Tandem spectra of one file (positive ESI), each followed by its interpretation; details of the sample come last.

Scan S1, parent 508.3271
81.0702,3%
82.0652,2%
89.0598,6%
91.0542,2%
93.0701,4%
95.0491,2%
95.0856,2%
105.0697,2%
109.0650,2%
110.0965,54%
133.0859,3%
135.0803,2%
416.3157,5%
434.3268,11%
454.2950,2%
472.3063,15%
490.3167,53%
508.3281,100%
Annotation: Composition C28H46NO7+; not identified further. (p = 1.00). Elutes at 6.3 min.
Fragment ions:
  81.0702: C6H9+
  82.0652: C5H8N+
  93.0701: C7H9+
  109.0650: C7H9O+
  110.0965: C7H12N+
  416.3157: C26H42NO3+
  434.3268: C26H44NO4+
  472.3063: C28H42NO5+
  490.3167: C28H44NO6+
  508.3281: C28H46NO7+ precursor

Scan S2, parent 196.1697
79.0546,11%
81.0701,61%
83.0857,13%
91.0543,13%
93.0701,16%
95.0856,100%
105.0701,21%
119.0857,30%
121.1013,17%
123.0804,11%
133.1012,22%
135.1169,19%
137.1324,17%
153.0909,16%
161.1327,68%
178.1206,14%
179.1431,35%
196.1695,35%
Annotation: Composition C12H22NO+; not identified further. (p = 0.98). Elutes at 6.3 min.
Fragment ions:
  79.0546: C6H7+
  81.0701: C6H9+
  83.0857: C6H11+
  91.0543: C7H7+
  93.0701: C7H9+
  95.0856: C7H11+
  105.0701: C8H9+
  119.0857: C9H11+
  121.1013: C9H13+
  123.0804: C8H11O+
  133.1012: C10H13+
  135.1169: C10H15+
  137.1324: C10H17+
  161.1327: C12H17+
  179.1431: C12H19O+
  196.1695: C12H22NO+ precursor

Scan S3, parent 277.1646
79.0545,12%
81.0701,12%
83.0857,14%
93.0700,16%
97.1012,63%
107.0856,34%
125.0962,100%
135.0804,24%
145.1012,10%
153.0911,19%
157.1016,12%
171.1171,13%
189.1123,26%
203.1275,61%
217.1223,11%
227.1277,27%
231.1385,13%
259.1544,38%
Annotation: C13H25O6+; most likely C13H24O6 as [M+H]+. No structure assigned. (p = 0.99). Elutes at 6.4 min.
Candidates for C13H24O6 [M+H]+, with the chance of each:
  9-O-(2,3-dihydroxypropyl) 1-O-methyl nonanedioate, COC(=O)CCCCCCCC(=O)OCC(O)CO (in silico), p=7%
  none of these, p=93%
Fragment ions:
  79.0545: C6H7+
  81.0701: C6H9+
  83.0857: C6H11+
  93.0700: C7H9+
  97.1012: C7H13+
  107.0856: C8H11+
  125.0962: C8H13O+
  135.0804: C9H11O+
  145.1012: C11H13+
  157.1016: C12H13+
  189.1123: C9H17O4+
  203.1275: C10H19O4+
  227.1277: C12H19O4+
  259.1544: C13H23O5+

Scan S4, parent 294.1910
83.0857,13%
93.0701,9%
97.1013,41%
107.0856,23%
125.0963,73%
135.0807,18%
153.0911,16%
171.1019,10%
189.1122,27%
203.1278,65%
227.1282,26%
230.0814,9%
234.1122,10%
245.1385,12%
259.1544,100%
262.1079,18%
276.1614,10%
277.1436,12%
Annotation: C13H28NO6+; most likely C13H24O6 as [M+NH4]+. No structure assigned. (p = 0.96). Elutes at 6.4 min.
Fragment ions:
  83.0857: C6H11+
  93.0701: C7H9+
  97.1013: C7H13+
  107.0856: C8H11+
  125.0963: C8H13O+
  135.0807: C9H11O+
  153.0911: C9H13O2+
  189.1122: C9H17O4+
  203.1278: C10H19O4+
  227.1282: C12H19O4+
  245.1385: C12H21O5+
  259.1544: C13H23O5+

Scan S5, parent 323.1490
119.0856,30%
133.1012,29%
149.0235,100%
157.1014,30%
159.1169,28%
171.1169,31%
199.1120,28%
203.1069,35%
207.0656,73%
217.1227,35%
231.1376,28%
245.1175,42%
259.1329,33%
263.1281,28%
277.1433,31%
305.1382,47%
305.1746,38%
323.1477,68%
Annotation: C17H23O6+; most likely C17H22O6 as [M+H]+. No structure assigned. (p = 0.71). Elutes at 6.4 min.
Fragment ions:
  119.0856: C9H11+
  133.1012: C10H13+
  149.0235: C8H5O3+
  157.1014: C12H13+
  159.1169: C12H15+
  171.1169: C13H15+
  199.1120: C14H15O+
  203.1069: C13H15O2+
  207.0656: C11H11O4+
  217.1227: C14H17O2+
  231.1376: C15H19O2+
  245.1175: C15H17O3+
  259.1329: C16H19O3+
  263.1281: C15H19O4+
  277.1433: C16H21O4+
  305.1382: C17H21O5+
  323.1477: C17H23O6+ precursor

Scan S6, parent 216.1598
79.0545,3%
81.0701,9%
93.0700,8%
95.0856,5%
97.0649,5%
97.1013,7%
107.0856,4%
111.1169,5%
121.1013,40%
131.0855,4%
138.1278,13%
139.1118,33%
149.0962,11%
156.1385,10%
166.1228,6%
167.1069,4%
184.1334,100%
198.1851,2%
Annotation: C11H22NO3+; most likely C11H21NO3 as [M+H]+. No structure assigned. Class: Fatty Acyls. (p = 1.00). Elutes at 6.5 min.
Fragment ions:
  81.0701: C6H9+
  93.0700: C7H9+
  95.0856: C7H11+
  97.0649: C6H9O+
  97.1013: C7H13+
  107.0856: C8H11+
  111.1169: C8H15+
  121.1013: C9H13+
  138.1278: C9H16N+
  139.1118: C9H15O+
  149.0962: C10H13O+
  156.1385: C9H18NO+
  166.1228: C10H16NO+
  184.1334: C10H18NO2+

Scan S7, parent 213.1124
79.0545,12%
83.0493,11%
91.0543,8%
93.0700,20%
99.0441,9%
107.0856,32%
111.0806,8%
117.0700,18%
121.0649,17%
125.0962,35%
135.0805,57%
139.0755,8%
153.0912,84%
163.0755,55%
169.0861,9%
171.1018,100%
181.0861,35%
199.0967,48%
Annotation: Composition C11H17O4+; not identified further. (p = 1.00). Elutes at 6.5 min.
Fragment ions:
  79.0545: C6H7+
  83.0493: C5H7O+
  91.0543: C7H7+
  93.0700: C7H9+
  99.0441: C5H7O2+
  107.0856: C8H11+
  111.0806: C7H11O+
  117.0700: C9H9+
  121.0649: C8H9O+
  125.0962: C8H13O+
  135.0805: C9H11O+
  139.0755: C8H11O2+
  153.0912: C9H13O2+
  163.0755: C10H11O2+
  169.0861: C9H13O3+
  171.1018: C9H15O3+
  181.0861: C10H13O3+
  199.0967: C10H15O4+

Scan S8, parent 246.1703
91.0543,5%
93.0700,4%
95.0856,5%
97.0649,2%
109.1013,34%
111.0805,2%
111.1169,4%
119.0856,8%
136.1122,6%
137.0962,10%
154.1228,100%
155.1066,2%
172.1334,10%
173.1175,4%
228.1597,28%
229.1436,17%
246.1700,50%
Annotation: Composition C12H24NO4+; not identified further. (p = 1.00). Elutes at 6.6 min.
Fragment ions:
  91.0543: C7H7+
  95.0856: C7H11+
  109.1013: C8H13+
  119.0856: C9H11+
  136.1122: C9H14N+
  137.0962: C9H13O+
  154.1228: C9H16NO+
  172.1334: C9H18NO2+
  228.1597: C12H22NO3+
  229.1436: C12H21O4+
  246.1700: C12H24NO4+ precursor

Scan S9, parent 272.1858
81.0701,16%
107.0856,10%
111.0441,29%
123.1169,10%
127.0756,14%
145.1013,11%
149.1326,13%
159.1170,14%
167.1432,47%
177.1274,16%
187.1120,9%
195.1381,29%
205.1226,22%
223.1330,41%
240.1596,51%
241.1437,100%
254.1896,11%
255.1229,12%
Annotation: Composition C14H26NO4+; not identified further. (p = 1.00). Elutes at 6.6 min.
Fragment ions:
  81.0701: C6H9+
  107.0856: C8H11+
  111.0441: C6H7O2+
  123.1169: C9H15+
  127.0756: C7H11O2+
  145.1013: C11H13+
  149.1326: C11H17+
  159.1170: C12H15+
  167.1432: C11H19O+
  177.1274: C12H17O+
  187.1120: C13H15O+
  195.1381: C12H19O2+
  205.1226: C13H17O2+
  223.1330: C13H19O3+
  240.1596: C13H22NO3+
  241.1437: C13H21O4+

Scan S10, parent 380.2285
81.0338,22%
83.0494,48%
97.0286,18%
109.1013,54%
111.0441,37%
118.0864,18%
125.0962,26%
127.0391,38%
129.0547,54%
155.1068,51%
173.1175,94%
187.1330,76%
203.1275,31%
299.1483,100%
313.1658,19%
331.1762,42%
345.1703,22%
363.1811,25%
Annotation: C17H34NO8+; most likely C17H30O8 as [M+NH4]+. No structure assigned. (p = 0.99). Elutes at 6.6 min.
Fragment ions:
  81.0338: C5H5O+
  83.0494: C5H7O+
  97.0286: C5H5O2+
  109.1013: C8H13+
  111.0441: C6H7O2+
  125.0962: C8H13O+
  127.0391: C6H7O3+
  129.0547: C6H9O3+
  155.1068: C9H15O2+
  173.1175: C9H17O3+
  187.1330: C10H19O3+
  203.1275: C10H19O4+
  299.1483: C15H23O6+
  313.1658: C16H25O6+
  331.1762: C16H27O7+

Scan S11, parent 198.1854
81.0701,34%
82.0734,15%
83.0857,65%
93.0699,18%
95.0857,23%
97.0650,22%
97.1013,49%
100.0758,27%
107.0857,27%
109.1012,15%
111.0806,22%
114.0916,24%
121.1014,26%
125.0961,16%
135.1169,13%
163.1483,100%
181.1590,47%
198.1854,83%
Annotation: Composition C12H24NO+; not identified further. (p = 1.00). Elutes at 6.8 min.
Fragment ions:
  81.0701: C6H9+
  83.0857: C6H11+
  93.0699: C7H9+
  95.0857: C7H11+
  97.0650: C6H9O+
  97.1013: C7H13+
  100.0758: C5H10NO+
  107.0857: C8H11+
  109.1012: C8H13+
  111.0806: C7H11O+
  114.0916: C6H12NO+
  121.1014: C9H13+
  125.0961: C8H13O+
  135.1169: C10H15+
  163.1483: C12H19+
  181.1590: C12H21O+
  198.1854: C12H24NO+ precursor

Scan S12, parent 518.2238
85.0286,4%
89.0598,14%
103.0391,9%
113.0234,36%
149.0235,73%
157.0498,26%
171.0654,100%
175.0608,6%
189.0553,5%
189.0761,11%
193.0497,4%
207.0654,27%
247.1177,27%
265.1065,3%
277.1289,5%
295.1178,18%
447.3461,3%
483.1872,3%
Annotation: C23H36NO12+; most likely C23H32O12 as [M+NH4]+. No structure assigned. (p = 0.98). Elutes at 6.8 min.
Fragment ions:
  89.0598: C4H9O2+
  103.0391: C4H7O3+
  113.0234: C5H5O3+
  149.0235: C8H5O3+
  157.0498: C7H9O4+
  171.0654: C8H11O4+
  175.0608: C7H11O5+
  189.0553: C11H9O3+
  189.0761: C8H13O5+
  207.0654: C11H11O4+
  247.1177: C11H19O6+
  277.1289: C12H21O7+
  295.1178: C15H19O6+

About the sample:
Source given for the study: environmental samples
Mass spectrometer: Q Exactive
Setting: coral reef, Moorea
Extract: solid-phase extraction (PPL)
Material: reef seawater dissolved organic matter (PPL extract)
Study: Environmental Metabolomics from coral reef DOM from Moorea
